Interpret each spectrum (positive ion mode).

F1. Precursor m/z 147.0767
top, >50%:
84.045 [C4H6NO+ loss of CH5NO2]; 130.050 [C5H8NO3+ loss of NH3]
high, 15-50%:
84.081; 102.055 [C4H8NO2+ loss of CH3NO]; 130.087
mid, 4-15%:
101.071 [C4H9N2O+ loss of CH2O2]; 147.077 [C5H11N2O3+ (precursor)]
low, <4%:
60.045; 85.048; 85.084; 106.050; 131.054
ID: Glutamine, C5H10N2O3, [M+H]+, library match (level 2). SMILES N=C(O)CCC(N)C(=O)O. Compound class: Carboxylic acids and derivatives. Observed at 0.5 min.

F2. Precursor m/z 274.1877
top, >50%:
70.065 [C4H8N+]; 274.187 [C11H24N5O3+ (precursor)]
high, 15-50%:
72.081 [C4H10N+]; 84.081 [C5H10N+ loss of C6H14N4O3]; 175.119 [C6H15N4O2+ loss of C5H9NO]; 177.025
mid, 4-15%:
60.056; 84.044 [C4H6NO+ loss of C7H18N4O2]; 129.103 [C6H13N2O+ loss of C5H11N3O2]; 130.050 [C5H8NO3+ loss of C6H16N4]; 147.077 [C5H11N2O3+ loss of C6H13N3]; 158.092 [C6H12N3O2+ loss of C5H12N2O]; 176.123; 210.021; 215.139 [C10H19N2O3+ loss of CH5N3]; 257.161 [C11H21N4O3+ loss of NH3]
low, <4%:
147.113 [C6H15N2O2+ loss of C5H9N3O]; 233.113
ID: C11H24N5O3+; most likely C11H23N5O3 as [M+H]+. No structure assigned. Likely class: Carboxylic acids and derivatives. Observed at 0.6 min.
Chance of each structure for C11H23N5O3 [M+H]+: Arg-Val, CC(C)C(NC(=O)C(N)CCCNC(=N)N)C(=O)O 0.06 | Valylarginine, CC(C)C(N)C(=O)NC(CCCNC(=N)N)C(=O)O 0.04 | other 0.90

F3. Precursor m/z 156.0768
top, >50%:
110.071 [C5H8N3+ loss of CH2O2]; 116.071 [C5H10NO2+ loss of CN2]
high, 15-50%:
70.065 [C4H8N+ loss of C2H2N2O2]; 156.077 [C6H10N3O2+ (precursor)]
mid, 4-15%:
72.081 [C4H10N+ loss of C2N2O2]; 95.060 [C5H7N2+ loss of CH3NO2]; 111.075
low, <4%:
51.058; 56.965; 83.060; 129.103
ID: The ion is C6H10N3O2+. Likely class: Carboxylic acids and derivatives. Observed at 0.6 min.

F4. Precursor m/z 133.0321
top, >50%:
87.026 [C4H7S+ loss of CH2O2]; 133.032 [C5H9O2S+ (precursor)]
high, 15-50%:
61.011 [C2H5S+ loss of C3H4O2]; 74.024
mid, 4-15%:
57.034 [C3H5O+ loss of C2H4OS]; 58.995 [C2H3S+ loss of C3H6O2]; 75.027; 85.011 [C4H5S+ loss of CH4O2]; 85.029 [C4H5O2+ loss of CH4S]; 86.097; 87.055; 88.030; 88.039; 105.001 [C3H5O2S+ loss of C2H4]; 105.037 [C4H9OS+ loss of CO]
low, <4%:
74.990; 86.060; 116.034
ID: C5H9O2S+; most likely C5H8O2S as [M+H]+. No structure assigned. Observed at 0.6 min.
Chance of each structure for C5H8O2S [M+H]+: 3-methylsulfanyloxolan-2-one, CSC1CCOC1=O 0.42 | other 0.58

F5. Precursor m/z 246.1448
top, >50%:
72.081 [C4H10N+ loss of C6H10N2O4]; 86.097 [C5H12N+ loss of C5H8N2O4]
high, 15-50%:
133.061 [C4H9N2O3+ loss of C6H11NO]; 148.061 [C5H10NO4+ loss of C5H10N2]
mid, 4-15%:
87.055 [C3H7N2O+ loss of C7H13NO3]; 87.100; 130.050 [C5H8NO3+ loss of C5H12N2O]; 229.118 [C10H17N2O4+ loss of NH3]; 246.145 [C10H20N3O4+ (precursor)]
low, <4%:
55.055; 69.070; 84.081
ID: C10H20N3O4+; most likely C10H19N3O4 as [M+H]+. No structure assigned. Likely class: Carboxylic acids and derivatives. Observed at 0.6 min.
Chance of each structure for C10H19N3O4 [M+H]+: Ile-Asn, CCC(C)C(N)C(=O)NC(CC(N)=O)C(=O)O 0.30 | leucylasparagine, CC(C)CC(N)C(=O)NC(CC(N)=O)C(=O)O 0.10 | other 0.60

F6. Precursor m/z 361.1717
top, >50%:
72.081 [C4H10N+]; 86.096 [C5H12N+]
high, 15-50%:
129.103 [C6H13N2O+]; 132.102 [C6H14NO2+]; 214.119 [C9H16N3O3+ loss of C5H9NO4]; 262.103 [C9H16N3O6+ loss of C5H9NO]
mid, 4-15%:
84.081 [C5H10N+]; 130.050 [C5H8NO3+]; 148.061 [C5H10NO4+]; 169.097 [C8H13N2O2+ loss of C6H12N2O5]; 185.056 [C7H9N2O4+ loss of C7H16N2O3]; 197.093 [C9H13N2O3+ loss of C5H12N2O4]; 203.067 [C7H11N2O5+ loss of C7H14N2O2]; 215.103 [C9H15N2O4+ loss of C5H10N2O3]; 228.050 [C9H10NO6+ loss of C5H15N3O]; 233.150 [C10H21N2O4+ loss of C4H4N2O3]; 245.077 [C9H13N2O6+ loss of C5H12N2O]; 263.087 [C9H15N2O7+ loss of C5H10N2]
ID: C14H25N4O7+; most likely C14H24N4O7 as [M+H]+. No structure assigned. Observed at 0.7 min.
Chance of each structure for C14H24N4O7 [M+H]+: Val-Asn-Glu, CC(C)C(N)C(=O)NC(CC(N)=O)C(=O)NC(CCC(=O)O)C(=O)O 0.45 | Val-Glu-Asn, CC(C)C(N)C(=O)NC(CCC(=O)O)C(=O)NC(CC(N)=O)C(=O)O 0.07 | other 0.48

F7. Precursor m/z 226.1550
top, >50%:
209.129 [C11H17N2O2+ loss of NH3]; 226.155 [C11H20N3O2+ (precursor)]
mid, 4-15%:
70.065 [C4H8N+ loss of C7H12N2O2]; 84.081 [C5H10N+ loss of C6H10N2O2]; 125.071 [C6H9N2O+ loss of C5H11NO]; 181.134 [C10H17N2O+ loss of CH3NO]; 210.132
low, <4%:
86.097
ID: C11H20N3O2+; most likely C11H19N3O2 as [M+H]+. No structure assigned. Likely class: Carboxylic acids and derivatives. Observed at 0.7 min.
Chance of each structure for C11H19N3O2 [M+H]+: NCCCCC1NC(=O)C2CCCN2C1=O 0.40 | other 0.60

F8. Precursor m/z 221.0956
top, >50%:
150.059 [C5H12NO2S+ loss of C3H5NO]
high, 15-50%:
104.053 [C4H10NS+ loss of C4H7NO3]; 127.087 [C6H11N2O+ loss of C2H6O2S]; 133.032 [C5H9O2S+ loss of C3H8N2O]; 136.076 [C8H10NO+ loss of H7NO2S]; 165.055; 182.082
mid, 4-15%:
56.050 [C3H6N+ loss of C5H11NO3S]; 72.081 [C4H10N+ loss of C4H7NO3S]; 86.096 [C5H12N+ loss of C3H5NO3S]; 123.044 [C7H7O2+ loss of CH10N2OS]; 129.103 [C6H13N2O+ loss of C2H4O2S]; 147.044; 151.062; 158.060; 173.092 [C7H13N2O3+ loss of CH4S]; 175.087; 221.095 [C8H17N2O3S+ (precursor)]
ID: C8H17N2O3S+; most likely C8H16N2O3S as [M+H]+. No structure assigned. Likely class: Carboxylic acids and derivatives. Observed at 0.8 min.
Chance of each structure for C8H16N2O3S [M+H]+: Alanyl-methionine, CSCCC(NC(=O)C(C)N)C(=O)O 0.44 | other 0.56

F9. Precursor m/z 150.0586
top, >50%:
86.097 [C5H12N+ loss of O2S]
high, 15-50%:
56.050 [C3H6N+ loss of C2H6O2S]; 104.053 [C4H10NS+ loss of CH2O2]; 132.102; 133.032 [C5H9O2S+ loss of NH3]
mid, 4-15%:
61.011 [C2H5S+ loss of C3H7NO2]; 65.061; 87.004; 87.100; 102.055 [C4H8NO2+ loss of CH4S]; 150.059 [C5H12NO2S+ (precursor)]
low, <4%:
74.060; 87.026; 105.056; 113.964; 134.036
ID: The ion is C5H12NO2S+. Likely class: Carboxylic acids and derivatives. Possibly formed in the source. Observed at 0.8 min.

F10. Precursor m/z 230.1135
top, >50%:
230.114 [C9H16N3O4+ (precursor)]
high, 15-50%:
86.096 [C5H12N+ loss of C4H4N2O4]
mid, 4-15%:
70.065 [C4H8N+ loss of C5H8N2O4]; 90.055 [C3H8NO2+ loss of C6H8N2O2]; 115.087 [C5H11N2O+ loss of C4H5NO3]; 159.076 [C6H11N2O3+ loss of C3H5NO]; 184.109 [C8H14N3O2+ loss of CH2O2]; 189.124
low, <4%:
72.081 [C4H10N+ loss of C5H6N2O4]; 84.044; 84.081 [C5H10N+ loss of C4H6N2O4]; 87.100; 113.071 [C5H9N2O+ loss of C4H7NO3]; 129.102 [C6H13N2O+ loss of C3H3NO3]; 132.102 [C6H14NO2+ loss of C3H2N2O2]; 139.087 [C7H11N2O+ loss of C2H5NO3]; 141.066 [C6H9N2O2+ loss of C3H7NO2]; 212.103 [C9H14N3O3+ loss of H2O]
ID: The ion is C9H16N3O4+. Observed at 0.8 min.

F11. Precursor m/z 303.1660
top, >50%:
86.096 [C5H12N+]; 133.061 [C4H9N2O3+ loss of C8H14N2O2]; 143.118 [C7H15N2O+ loss of C5H8N2O4]; 201.124 [C9H17N2O3+ loss of C3H6N2O2]
high, 15-50%:
87.055 [C3H7N2O+]; 110.071 [C5H8N3+ loss of C7H15NO5]; 171.113 [C8H15N2O2+ loss of C4H8N2O3]
mid, 4-15%:
70.065 [C4H8N+]; 72.081 [C4H10N+]; 84.081 [C5H10N+]; 88.039 [C3H6NO2+]; 129.103 [C6H13N2O+ loss of C6H10N2O4]; 141.103 [C7H13N2O+ loss of C5H10N2O4]; 144.121; 156.102 [C8H14NO2+ loss of C4H9N3O3]; 157.134 [C8H17N2O+ loss of C4H6N2O4]; 202.128; 229.118 [C10H17N2O4+ loss of C2H6N2O]
ID: C12H23N4O5+; most likely C12H22N4O5 as [M+H]+. No structure assigned. Likely class: Polypeptides. Observed at 0.8 min.

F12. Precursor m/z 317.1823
top, >50%:
86.096 [C5H12N+]; 130.050 [C5H8NO3+ loss of C8H17N3O2]; 147.077 [C5H11N2O3+ loss of C8H14N2O2]
high, 15-50%:
70.065 [C4H8N+]; 72.081 [C4H10N+]; 84.081 [C5H10N+]; 143.118 [C7H15N2O+ loss of C6H10N2O4]; 157.134 [C8H17N2O+ loss of C5H8N2O4]
mid, 4-15%:
84.044 [C4H6NO+]; 102.055 [C4H8NO2+]; 110.071 [C5H8N3+]; 129.103 [C6H13N2O+ loss of C7H12N2O4]; 172.952; 201.124 [C9H17N2O3+ loss of C4H8N2O2]; 205.082 [C7H13N2O5+ loss of C6H12N2]; 229.118 [C10H17N2O4+ loss of C3H8N2O]; 252.919; 270.929
ID: C13H25N4O5+; most likely C13H24N4O5 as [M+H]+. No structure assigned. Observed at 0.8 min.
Chance of each structure for C13H24N4O5 [M+H]+: Gly-Leu-Gln, CC(C)CC(NC(=O)CN)C(=O)NC(CCC(N)=O)C(=O)O 0.16 | Gly-Ile-Gln, CCC(C)C(NC(=O)CN)C(=O)NC(CCC(N)=O)C(=O)O 0.12 | other 0.72

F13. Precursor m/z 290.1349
top, >50%:
72.081 [C4H10N+]; 118.087 [C5H12NO2+ loss of C6H8N2O4]; 129.103 [C6H13N2O+ loss of C5H7NO5]
high, 15-50%:
70.065 [C4H8N+]; 84.045 [C4H6NO+]; 84.081 [C5H10N+]; 86.097 [C5H12N+]; 110.072 [C5H8N3+ loss of C6H12O6]; 127.050 [C5H7N2O2+ loss of C6H13NO4]; 145.061 [C5H9N2O3+ loss of C6H11NO3]; 145.098 [C6H13N2O2+ loss of C5H7NO4]; 173.056 [C6H9N2O4+ loss of C5H11NO2]; 226.119 [C10H16N3O3+ loss of CH2O2 + H2O]
mid, 4-15%:
70.029 [C3H4NO+]; 74.060 [C3H8NO+]; 136.076 [C8H10NO+ loss of C3H10N2O5]; 157.134 [C8H17N2O+ loss of C3H3NO5]; 175.108 [C7H15N2O3+ loss of C4H5NO3]
ID: C11H20N3O6+; most likely C11H19N3O6 as [M+H]+. No structure assigned. Observed at 0.9 min.
Chance of each structure for C11H19N3O6 [M+H]+: Asp-Gly-Val, CC(C)C(NC(=O)CNC(=O)C(N)CC(=O)O)C(=O)O 0.14 | CC(C)C(NC(=O)CNC(=O)CC(N)C(=O)O)C(=O)O (in silico) 0.04 | other 0.82

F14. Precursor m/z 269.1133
top, >50%:
60.045 [C2H6NO+]; 165.055 [C9H9O3+ loss of C3H8N2O2]; 182.082 [C9H12NO3+ loss of C3H5NO2]
high, 15-50%:
110.071; 136.076 [C8H10NO+ loss of C4H7NO4]; 223.108 [C11H15N2O3+ loss of CH2O2]; 269.114 [C12H17N2O5+ (precursor)]
mid, 4-15%:
70.065; 84.081; 86.097; 129.103; 136.062; 137.046; 156.077; 166.058; 178.086 [C10H12NO2+ loss of C2H5NO3]; 183.085; 251.103 [C12H15N2O4+ loss of H2O]
ID: [M+H]+ of C12H16N2O5. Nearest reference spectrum Ser-Tyr, NC(CO)C(=O)NC(Cc1ccc(O)cc1)C(=O)O; the fit is partial, so an isomer is as likely. Compound class: Carboxylic acids and derivatives. Observed at 0.9 min.

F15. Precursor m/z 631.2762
top, >50%:
263.106 [C10H19N2O4S+]
high, 15-50%:
70.065 [C4H8N+]; 129.102 [C6H13N2O+]; 166.053 [C5H12NO3S+]; 199.108 [C9H15N2O3+]
mid, 4-15%:
75.027 [C3H7S+]; 84.081 [C5H10N+]; 181.098 [C9H13N2O2+]; 222.124 [C11H16N3O2+]; 264.109; 631.274 [C26H43N6O10S+ (precursor)]
low, <4%:
74.024; 102.055; 130.050; 209.093; 240.134; 245.095; 369.177
ID: The ion is C26H43N6O10S+. Observed at 0.9 min.

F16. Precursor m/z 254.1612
top, >50%:
195.113 [C10H15N2O2+ loss of CH5N3]; 254.161 [C11H20N5O2+ (precursor)]
mid, 4-15%:
167.118 [C9H15N2O+ loss of C2H5N3O]; 194.129 [C10H16N3O+ loss of CH4N2O]; 196.117; 237.135 [C11H17N4O2+ loss of NH3]
low, <4%:
70.065 [C4H8N+ loss of C7H12N4O2]; 84.081; 86.097; 110.071; 125.071; 183.085
ID: The ion is C11H20N5O2+. Likely class: Carboxylic acids and derivatives. Observed at 0.9 min.

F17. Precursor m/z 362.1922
top, >50%:
187.145 [C9H19N2O2+ loss of C6H9NO5]
high, 15-50%:
86.097 [C5H12N+]; 215.139 [C10H19N2O3+ loss of C5H9NO4]
mid, 4-15%:
70.065 [C4H8N+]; 72.081 [C4H10N+]; 74.060 [C3H8NO+]; 84.045 [C4H6NO+]; 84.081 [C5H10N+]; 101.071 [C4H9N2O+]; 102.055 [C4H8NO2+]; 142.123 [C8H16NO+]; 143.118 [C7H15N2O+]; 148.061 [C5H10NO4+]; 173.129 [C8H17N2O2+ loss of C7H11NO5]; 188.148; 217.082 [C8H13N2O5+ loss of C7H15NO2]; 245.077 [C9H13N2O6+ loss of C6H15NO]; 249.108 [C9H17N2O6+ loss of C6H11NO]
ID: C15H28N3O7+; most likely C15H27N3O7 as [M+H]+. No structure assigned. Observed at 1.0 min.

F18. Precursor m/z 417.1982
top, >50%:
70.065 [C4H8N+]; 203.103 [C8H15N2O4+]
high, 15-50%:
86.097 [C5H12N+]; 187.108 [C8H15N2O3+]
mid, 4-15%:
72.081 [C4H10N+]; 75.056 [C2H7N2O+]; 169.061 [C7H9N2O3+]; 186.088 [C7H12N3O3+]; 204.106; 233.150 [C10H21N2O4+ loss of C7H8N2O4]
low, <4%:
71.069; 84.045; 84.081; 102.055; 129.066; 152.035
ID: C17H29N4O8+; most likely C17H28N4O8 as [M+H]+. No structure assigned. Likely class: Polypeptides. Observed at 1.0 min.
Chance of each structure for C17H28N4O8 [M+H]+: CC(C)C(NC(=O)C(N)CC(=O)O)C(=O)N1CCCC1C(=O)NC(CO)C(=O)O (in silico) 0.16 | other 0.84

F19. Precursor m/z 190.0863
top, >50%:
103.054 [C8H7+ loss of C3H5NO2]; 107.049 [C7H7O+ loss of C4H5NO]; 131.050 [C9H7O+ loss of C2H5NO]
high, 15-50%:
149.060 [C9H9O2+ loss of C2H3N]
mid, 4-15%:
79.054 [C6H7+ loss of C5H5NO2]; 104.058; 108.053; 120.081 [C8H10N+ loss of C3H2O2]; 121.065 [C8H9O+ loss of C3H3NO]; 132.053; 190.087 [C11H12NO2+ (precursor)]
low, <4%:
93.070; 105.070; 120.066; 144.081; 150.063; 167.977
ID: The ion is C11H12NO2+. Observed at 1.1 min.

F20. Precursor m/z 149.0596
top, >50%:
103.054 [C8H7+ loss of CH2O2]
high, 15-50%:
79.054 [C6H7+ loss of C3H2O2]; 93.070 [C7H9+ loss of C2O2]; 107.049 [C7H7O+ loss of C2H2O]; 121.065 [C8H9O+ loss of CO]; 131.050 [C9H7O+ loss of H2O]
mid, 4-15%:
56.050; 65.061; 86.026; 86.097; 87.004; 91.054 [C7H7+ loss of C2H2O2]; 95.031; 104.053; 104.058; 108.053; 133.032; 149.060 [C9H9O2+ (precursor)]
ID: C9H9O2+; most likely C9H8O2 as [M+H]+. No structure assigned. Observed at 1.1 min.

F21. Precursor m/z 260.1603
top, >50%:
86.097 [C5H12N+ loss of C6H10N2O4]; 132.102 [C6H14NO2+ loss of C5H8N2O2]; 219.134 [C9H19N2O4+ loss of C2H3N]
high, 15-50%:
60.045 [C2H6NO+]; 143.118 [C7H15N2O+ loss of C4H7NO3]; 172.953; 173.129 [C8H17N2O2+ loss of C3H5NO2]
mid, 4-15%:
70.065 [C4H8N+ loss of C7H14N2O4]; 84.081 [C5H10N+ loss of C6H12N2O4]; 110.071 [C5H8N3+ loss of C6H14O4]; 129.103 [C6H13N2O+ loss of C5H9NO3]; 147.077 [C5H11N2O3+ loss of C6H11NO]; 148.061 [C5H10NO4+ loss of C6H12N2]; 154.942; 171.113 [C8H15N2O2+ loss of C3H7NO2]; 195.969; 201.124 [C9H17N2O3+ loss of C2H5NO]; 220.137
ID: The ion is C11H22N3O4+. Observed at 1.1 min.

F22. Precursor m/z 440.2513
top, >50%:
244.129 [C10H18N3O4+ loss of C10H16N2O2]
high, 15-50%:
70.065 [C4H8N+]; 147.077 [C5H11N2O3+]
mid, 4-15%:
72.081 [C4H10N+]; 116.071 [C5H10NO2+]; 130.050 [C5H8NO3+]; 169.134 [C9H17N2O+]; 201.124 [C9H17N2O3+]; 227.103 [C10H15N2O4+]; 229.118 [C10H17N2O4+]; 245.133
low, <4%:
86.097; 197.129; 440.251 [C20H34N5O6+ (precursor)]
ID: C20H34N5O6+; most likely C20H33N5O6 as [M+H]+. No structure assigned. Likely class: Polypeptides. Observed at 1.2 min.
Chance of each structure for C20H33N5O6 [M+H]+: CC(C)C(NC(=O)C1CCCN1)C(=O)N1CCCC1C(=O)NC(CCC(N)=O)C(=O)O (in silico) 0.22 | other 0.78

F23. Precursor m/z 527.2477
top, >50%:
70.065 [C4H8N+]; 217.118 [C9H17N2O4+]
high, 15-50%:
101.071 [C4H9N2O+]
mid, 4-15%:
84.044 [C4H6NO+]; 155.082 [C7H11N2O2+]; 183.077 [C8H11N2O3+]; 199.109 [C9H15N2O3+]; 218.122; 311.135
low, <4%:
102.055; 120.066; 175.218; 181.097; 209.092; 223.177; 284.986; 296.091; 342.196
ID: C22H35N6O9+; most likely C22H34N6O9 as [M+H]+. No structure assigned. Likely class: Polypeptides. Observed at 1.3 min.
Chance of each structure for C22H34N6O9 [M+H]+: CC(NC(=O)C1CCC(=O)N1)C(=O)NC(CCC(N)=O)C(=O)N1CCCC1C(=O)NC(C(=O)O)C(C)O (in silico) 0.18 | other 0.82

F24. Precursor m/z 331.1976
top, >50%:
86.096 [C5H12N+]
high, 15-50%:
70.065 [C4H8N+]; 72.081 [C4H10N+]; 84.081 [C5H10N+]; 110.072 [C5H8N3+]; 157.134 [C8H17N2O+ loss of C6H10N2O4]
mid, 4-15%:
60.045 [C2H6NO+]; 74.060 [C3H8NO+]; 84.045 [C4H6NO+]; 102.055 [C4H8NO2+]; 129.103 [C6H13N2O+]; 136.076 [C8H10NO+ loss of C6H17N3O4]; 148.060 [C5H10NO4+ loss of C9H17N3O]; 174.207; 201.088 [C8H13N2O4+ loss of C6H14N2O]; 231.955; 240.210; 268.892
ID: C14H27N4O5+; most likely C14H26N4O5 as [M+H]+. No structure assigned. Observed at 1.3 min.

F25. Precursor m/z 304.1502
top, >50%:
70.065 [C4H8N+]; 86.097 [C5H12N+]; 201.124 [C9H17N2O3+ loss of C3H5NO3]
high, 15-50%:
74.060 [C3H8NO+]; 84.081 [C5H10N+]; 127.050 [C5H7N2O2+ loss of C7H15NO4]; 132.102 [C6H14NO2+ loss of C6H8N2O4]
mid, 4-15%:
72.081 [C4H10N+]; 110.071 [C5H8N3+ loss of C7H14O6]; 129.103 [C6H13N2O+ loss of C6H9NO5]; 136.076 [C8H10NO+ loss of C4H12N2O5]; 145.061 [C5H9N2O3+ loss of C7H13NO3]; 173.056 [C6H9N2O4+ loss of C6H13NO2]; 187.145 [C9H19N2O2+ loss of C3H3NO4]; 202.127; 227.114; 229.119 [C10H17N2O4+ loss of C2H5NO2]; 244.140
ID: C12H22N3O6+; most likely C12H21N3O6 as [M+H]+. No structure assigned. Observed at 1.3 min.
Chance of each structure for C12H21N3O6 [M+H]+: Gly-Asp-Ile, CCC(C)C(NC(=O)C(CC(=O)O)NC(=O)CN)C(=O)O 0.11 | other 0.89

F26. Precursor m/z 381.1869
top, >50%:
114.092 [C6H12NO+]; 261.145 [C11H21N2O5+ loss of C4H8O4]
high, 15-50%:
70.065 [C4H8N+]; 72.081 [C4H10N+]; 74.060 [C3H8NO+]; 86.097 [C5H12N+]; 116.071 [C5H10NO2+]; 128.107 [C7H14NO+]; 219.134 [C9H19N2O4+ loss of C6H10O5]; 243.133 [C11H19N2O4+ loss of C4H10O5]; 297.145 [C14H21N2O5+ loss of CH8O4]
mid, 4-15%:
84.045 [C4H6NO+]; 84.081 [C5H10N+]; 118.086 [C5H12NO2+]; 129.102 [C6H13N2O+]; 136.076 [C8H10NO+]; 215.139 [C10H19N2O3+ loss of C5H10O6]; 262.148
ID: C15H29N2O9+; most likely C15H28N2O9 as [M+H]+. No structure assigned. Observed at 1.3 min.

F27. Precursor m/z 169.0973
top, >50%:
169.097 [C8H13N2O2+ (precursor)]
high, 15-50%:
70.065 [C4H8N+ loss of C4H5NO2]; 151.087 [C8H11N2O+ loss of H2O]; 152.071 [C8H10NO2+ loss of NH3]
mid, 4-15%:
98.060 [C5H8NO+ loss of C3H5NO]; 128.071 [C6H10NO2+ loss of C2H3N]; 129.066 [C5H9N2O2+ loss of C3H4]; 141.103 [C7H13N2O+ loss of CO]
low, <4%:
82.065 [C5H8N+ loss of C3H5NO2]; 84.044 [C4H6NO+ loss of C4H7NO]; 111.044 [C6H7O2+ loss of C2H6N2]; 121.076 [C7H9N2+ loss of CH4O2]; 125.071 [C6H9N2O+ loss of C2H4O]; 128.020; 128.951; 129.103; 130.050; 146.962
ID: The ion is C8H13N2O2+. Observed at 1.3 min.

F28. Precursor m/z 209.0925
top, >50%:
70.065 [C4H8N+ loss of C6H5NO3]; 169.097; 181.097 [C9H13N2O2+ loss of CO]
high, 15-50%:
84.045 [C4H6NO+ loss of C6H7NO2]; 84.960; 209.092 [C10H13N2O3+ (precursor)]
mid, 4-15%:
94.065 [C6H8N+ loss of C4H5NO3]; 120.081 [C8H10N+ loss of C2H3NO3]; 143.997; 182.101
low, <4%:
84.081; 98.060; 113.964; 131.041; 136.076; 145.001; 146.060; 192.065
ID: The ion is C10H13N2O3+. Observed at 1.4 min.

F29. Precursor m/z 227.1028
top, >50%:
70.065 [C4H8N+ loss of C6H7NO4]; 181.097 [C9H13N2O2+ loss of CH2O2]; 209.092 [C10H13N2O3+ loss of H2O]
high, 15-50%:
84.044 [C4H6NO+ loss of C6H9NO3]
mid, 4-15%:
116.071 [C5H10NO2+ loss of C5H5NO2]; 182.101; 210.096; 227.103 [C10H15N2O4+ (precursor)]
low, <4%:
71.069; 163.940
ID: The ion is C10H15N2O4+. Likely class: Carboxylic acids and derivatives. Observed at 1.4 min.

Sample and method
Species: Staphylococcus aureus
Acquired on: Q Exactive
Preparation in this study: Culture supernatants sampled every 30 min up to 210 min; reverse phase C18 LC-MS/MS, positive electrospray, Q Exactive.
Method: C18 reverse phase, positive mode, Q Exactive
Time: 060 min
Medium: RPMI + 10% LB
Material: culture supernatant
Title: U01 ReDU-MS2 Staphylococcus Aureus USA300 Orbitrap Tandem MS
